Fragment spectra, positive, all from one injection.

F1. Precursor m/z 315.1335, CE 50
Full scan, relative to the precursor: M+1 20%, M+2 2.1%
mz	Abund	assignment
55.0179	6	C3H3O+
170.0825	5
182.0611	4
183.0912	5	C12H11N2+ (C5H8O4 lost)
184.0989	5
185.1068	4	C12H13N2+ (C5H6O4 lost)
197.0714	11	C12H9N2O+ (C5H10O3 lost)
198.0775	19
199.0850	4
199.1239	4
209.1080	5	C14H13N2+ (C3H6O4 lost)
210.0919	11	C14H12NO+ (C3H7NO3 lost)
211.0873	12	C13H11N2O+ (C4H8O3 lost)
212.0922	16	C10H14NO4+ (C7H5N lost)
213.1016	21	C13H13N2O+ (C4H6O3 lost)
225.0659	10	C13H9N2O2+ (C4H10O2 lost)
225.1027	5	C14H13N2O+ (C3H6O3 lost)
226.0728	33	C13H10N2O2+•
227.0815	7	C13H11N2O2+ (C4H8O2 lost)
227.1178	22	C14H15N2O+ (C3H4O3 lost)
229.0976	11	C13H13N2O2+ (C4H6O2 lost)
238.0866	5	C15H12NO2+ (C2H7NO2 lost)
239.0811	17	C14H11N2O2+ (C3H8O2 lost)
240.0895	26	C14H12N2O2+•
241.0970	100	C14H13N2O2+ (C3H6O2 lost)
241.1286	7
243.1140	7
253.0978	8	C15H13N2O2+ (C2H6O2 lost)
254.1052	7
255.1126	68	C15H15N2O2+ (C2H4O2 lost)
269.1291	8	C16H17N2O2+ (CH2O2 lost)
283.1071	61	C16H15N2O3+ (CH4O lost)
285.0863	8	C15H13N2O4+ (C2H6 lost)
287.1378	5
299.1035	5
315.1345	25	precursor
Identity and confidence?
Ion formula C17H19N2O4+; adduct and structure open. RT 0.8 min.

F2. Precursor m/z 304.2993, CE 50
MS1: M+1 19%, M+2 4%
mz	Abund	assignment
58.0651	37	C3H8N+
91.0541	100	C7H7+
212.2373	25	C14H30N+ (C7H8 lost)
304.2997	69	precursor
Best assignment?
[M]+ of C21H38N: Benzododecinium, CCCCCCCCCCCC[N+](C)(C)Cc1ccccc1, or an isomer much like it. Likely class: Benzene and substituted derivatives. RT 0.8 min.
Structure candidates for C21H38N [M]+, most likely first: Benzododecinium, CCCCCCCCCCCC[N+](C)(C)Cc1ccccc1 97%; not listed 3%

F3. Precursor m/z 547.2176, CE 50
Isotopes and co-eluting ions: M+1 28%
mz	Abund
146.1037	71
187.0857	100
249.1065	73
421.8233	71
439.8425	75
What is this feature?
Not annotated. RT 0.8 min.

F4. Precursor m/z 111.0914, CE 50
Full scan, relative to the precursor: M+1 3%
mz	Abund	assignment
70.0651	20	C4H8N+ (C2H3N lost)
81.0167	2
82.1160	2
111.0915	100	precursor
What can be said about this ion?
Ion formula C6H11N2+; adduct and structure open. RT 0.8 min.

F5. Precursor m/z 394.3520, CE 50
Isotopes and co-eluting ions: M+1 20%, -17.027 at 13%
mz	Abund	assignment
57.0697	100	C4H9+
66.0053	72
89.0600	93
219.9569	73
What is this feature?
Ion formula C21H48NO5+; adduct and structure open. This ion alone may not settle the call. RT 0.8 min.

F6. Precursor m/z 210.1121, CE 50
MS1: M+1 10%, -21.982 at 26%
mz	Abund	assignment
136.0758	78	C8H10NO+ (C3H6O2 lost)
151.0993	8	C9H13NO+•
159.9249	6
178.0849	5
210.1126	100	precursor
Best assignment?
Ion formula C11H16NO3+; adduct and structure open. RT 0.8 min.

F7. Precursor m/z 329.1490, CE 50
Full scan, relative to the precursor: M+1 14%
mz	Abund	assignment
98.9844	10
182.0962	9	C13H12N+ (C5H9NO4 lost)
195.0915	7	C13H11N2+ (C5H10O4 lost)
209.1073	11	C14H13N2+ (C4H8O4 lost)
210.0929	9
210.1163	10
211.0869	14	C13H11N2O+ (C5H10O3 lost)
227.1183	32	C14H15N2O+ (C4H6O3 lost)
237.1020	16	C15H13N2O+ (C3H8O3 lost)
239.0822	14	C14H11N2O2+ (C4H10O2 lost)
240.0889	45	C14H12N2O2+•
253.0978	14	C15H13N2O2+ (C3H8O2 lost)
253.8888	7
254.1053	15	C15H14N2O2+•
255.1129	100	C15H15N2O2+ (C3H6O2 lost)
269.1292	24	C16H17N2O2+ (C2H4O2 lost)
297.1229	60	C17H17N2O3+ (CH4O lost)
314.1275	12
329.1489	43	precursor
What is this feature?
Ion formula C18H21N2O4+; adduct and structure open. RT 0.8 min.

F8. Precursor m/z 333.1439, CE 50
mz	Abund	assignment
57.0698	17	C4H9+
58.0651	45	C3H8N+
59.0684	10
71.0854	5	C5H11+
85.1014	4
89.0599	8
91.0541	100	C7H7+
92.0575	38
180.1016	3
209.1051	6
210.0905	4
210.1128	4	C11H16NO3+ (C6H5NO2 lost)
212.0951	4
213.1029	7	C13H13N2O+ (C4H8O4 lost)
226.0733	5
227.1182	6	C14H15N2O+ (C3H6O4 lost)
228.1024	4	C14H14NO2+ (C3H7NO3 lost)
240.0902	7
240.2696	10
241.0976	19	C14H13N2O2+ (C3H8O3 lost)
241.2724	24
255.1130	23	C15H15N2O2+ (C2H6O3 lost)
256.0965	21	C15H14NO3+ (C2H7NO2 lost)
283.1078	25	C16H15N2O3+ (CH6O2 lost)
284.0907	4
316.1179	4	C17H18NO5+ (NH3 lost)
What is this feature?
Ion formula C17H21N2O5+; adduct and structure open. This ion alone may not settle the call. RT 0.9 min.

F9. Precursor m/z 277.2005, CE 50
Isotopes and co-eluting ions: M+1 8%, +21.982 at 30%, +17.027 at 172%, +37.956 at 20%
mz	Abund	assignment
57.0699	52	C4H9+
171.1378	100	C10H19O2+ (C4H10O3 lost)
217.7533	34
228.8811	36
What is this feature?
Ion formula C14H29O5+; adduct and structure open. Likely class: Fatty Acyls. RT 0.9 min.
Structure candidates for C14H28O5 [M+H]+, most likely first: 2-[2-(2-hydroxyethoxy)ethoxy]ethyl octanoate, CCCCCCCC(=O)OCCOCCOCCO 37%; 2-[2-(2-hydroxyethoxy)ethoxy]ethyl 2-ethylhexanoate, CCCCC(CC)C(=O)OCCOCCOCCO 16%; not listed 47%

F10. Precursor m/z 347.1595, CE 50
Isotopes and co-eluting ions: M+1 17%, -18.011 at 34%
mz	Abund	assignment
53.9888	7
194.0819	7	C10H12NO3+ (C8H11NO2 lost)
199.1236	18	C13H15N2+ (C5H8O5 lost)
207.1739	7
210.0929	10
212.0927	9
225.1035	7
227.0924	6
227.1173	40	C14H15N2O+ (C4H8O4 lost)
239.0816	9
240.0894	20	C14H12N2O2+•
241.0968	23	C14H13N2O2+ (C4H10O3 lost)
253.0983	7
254.1056	9
255.1124	100	C15H15N2O2+ (C3H8O3 lost)
269.1290	12	C16H17N2O2+ (C2H6O3 lost)
273.1234	47	C15H17N2O3+ (C3H6O2 lost)
283.1083	22	C16H15N2O3+ (C2H8O2 lost)
297.1236	28	C17H17N2O3+ (CH6O2 lost)
315.1334	33	C17H19N2O4+ (CH4O lost)
329.1518	9
Which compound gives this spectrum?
Likely formula C18H22N2O5 ([M+H]+, ion C18H23N2O5+). RT 0.9 min.

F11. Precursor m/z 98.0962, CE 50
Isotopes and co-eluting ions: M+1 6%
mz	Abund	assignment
41.0385	5	C3H5+ (C3H7N lost)
57.0698	100	C4H9+ (C2H3N lost)
Best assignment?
Ion formula C6H12N+; adduct and structure open. RT 0.9 min.

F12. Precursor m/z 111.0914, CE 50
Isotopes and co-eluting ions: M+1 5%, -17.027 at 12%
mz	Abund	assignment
55.0543	3	C4H7+ (C2H4N2 lost)
70.0651	20	C4H8N+ (C2H3N lost)
85.9279	2
111.0916	100	precursor
Identity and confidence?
Ion formula C6H11N2+; adduct and structure open. RT 0.9 min.

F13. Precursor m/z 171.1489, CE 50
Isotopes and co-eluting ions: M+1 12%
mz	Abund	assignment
46.0650	100	C2H8N+ (C7H11NO lost)
55.0542	29	C4H7+ (C5H12N2O lost)
57.0699	65	C4H9+ (C5H10N2O lost)
69.0270	17
72.0445	67	C3H6NO+ (C6H13N lost)
73.0283	26
89.0707	41	C3H9N2O+ (C6H10 lost)
171.1517	27
Best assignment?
Likely formula C9H18N2O ([M+H]+, ion C9H19N2O+). RT 0.9 min.
Structure candidates for C9H18N2O [M+H]+, most likely first: 3-Cyclohexyl-1,1-dimethylurea, CN(C)C(=O)NC1CCCCC1 19%; not listed 81%

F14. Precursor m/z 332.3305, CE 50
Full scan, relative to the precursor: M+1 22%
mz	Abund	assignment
58.0650	40	C3H8N+
91.0541	100	C7H7+
240.2683	26	C16H34N+ (C7H8 lost)
332.3310	77	precursor
What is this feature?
[M]+ of C23H42N: Benzyl-dimethyl-tetradecylammonium, CCCCCCCCCCCCCC[N+](C)(C)Cc1ccccc1, or an isomer much like it. RT 0.9 min.
Structure candidates for C23H42N [M]+, most likely first: Benzyl-dimethyl-tetradecylammonium, CCCCCCCCCCCCCC[N+](C)(C)Cc1ccccc1 97%; not listed 3%

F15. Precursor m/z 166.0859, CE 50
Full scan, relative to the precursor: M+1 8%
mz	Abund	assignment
42.0366	7
46.9675	8
62.0427	9
63.0816	8
80.0497	11	C5H6N+ (C4H6O2 lost)
94.0649	14	C6H8N+ (C3H4O2 lost)
95.0732	9
120.0809	20	C8H10N+ (CH2O2 lost)
123.0677	44	C7H9NO+•
150.0545	9	C8H8NO2+ (CH4 lost)
151.0627	24	C8H9NO2+•
166.0863	100	precursor
What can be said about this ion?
Ion formula C9H12NO2+; adduct and structure open. RT 0.9 min.

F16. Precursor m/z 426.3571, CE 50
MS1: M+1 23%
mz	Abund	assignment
55.0541	3
57.0334	3
60.0807	13	C3H10N+
85.0283	100	C4H5O2+
144.1024	3
426.3571	14	precursor
What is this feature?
Ion formula C25H48NO4+; adduct and structure open. RT 0.9 min.

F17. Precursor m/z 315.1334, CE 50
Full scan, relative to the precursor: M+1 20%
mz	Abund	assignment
167.0730	7
183.0924	9	C12H11N2+ (C5H8O4 lost)
185.1067	5	C12H13N2+ (C5H6O4 lost)
199.0865	10	C12H11N2O+ (C5H8O3 lost)
199.1246	13
210.0917	21	C14H12NO+ (C3H7NO3 lost)
211.0875	20
212.0949	28	C13H12N2O+•
213.1025	8	C13H13N2O+ (C4H6O3 lost)
221.8602	5
223.0862	7	C14H11N2O+ (C3H8O3 lost)
224.1067	8	C15H14NO+ (C2H5NO3 lost)
225.0649	8	C13H9N2O2+ (C4H10O2 lost)
225.1045	6
226.0758	8
226.1087	8
227.0812	7	C13H11N2O2+ (C4H8O2 lost)
227.0856	7
227.1177	78	C14H15N2O+ (C3H4O3 lost)
239.0825	14
240.0896	39	C14H12N2O2+•
241.0976	24	C14H13N2O2+ (C3H6O2 lost)
241.1304	6
253.1005	6
253.1348	8
254.1051	9
255.1131	100	C15H15N2O2+ (C2H4O2 lost)
269.1284	36	C16H17N2O2+ (CH2O2 lost)
270.1139	8
272.1159	8
283.1091	10
287.1395	23	C16H19N2O3+ (CO lost)
297.1246	15
315.1342	17	precursor
Which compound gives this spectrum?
Ion formula C17H19N2O4+; adduct and structure open. RT 0.9 min.

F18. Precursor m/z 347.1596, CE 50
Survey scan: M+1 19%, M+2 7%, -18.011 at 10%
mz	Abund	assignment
77.0844	15
79.0058	12	C4HNO+•
79.8708	14
227.1179	45	C14H15N2O+ (C4H8O4 lost)
240.0895	27	C14H12N2O2+•
255.1134	100	C15H15N2O2+ (C3H8O3 lost)
273.1232	45	C15H17N2O3+ (C3H6O2 lost)
283.1094	15
287.1389	20	C16H19N2O3+ (C2H4O2 lost)
297.1222	25	C17H17N2O3+ (CH6O2 lost)
315.1354	41
Annotation?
Likely formula C18H22N2O5 ([M+H]+, ion C18H23N2O5+). RT 1.0 min.

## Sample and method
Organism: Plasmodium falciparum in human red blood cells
Acquired on: Thermo Orbitrap Exploris 240
Strain: PfD7-GFP
Material: red blood cells
Time: 12 h
Dose: 41 µM
Health: infected
This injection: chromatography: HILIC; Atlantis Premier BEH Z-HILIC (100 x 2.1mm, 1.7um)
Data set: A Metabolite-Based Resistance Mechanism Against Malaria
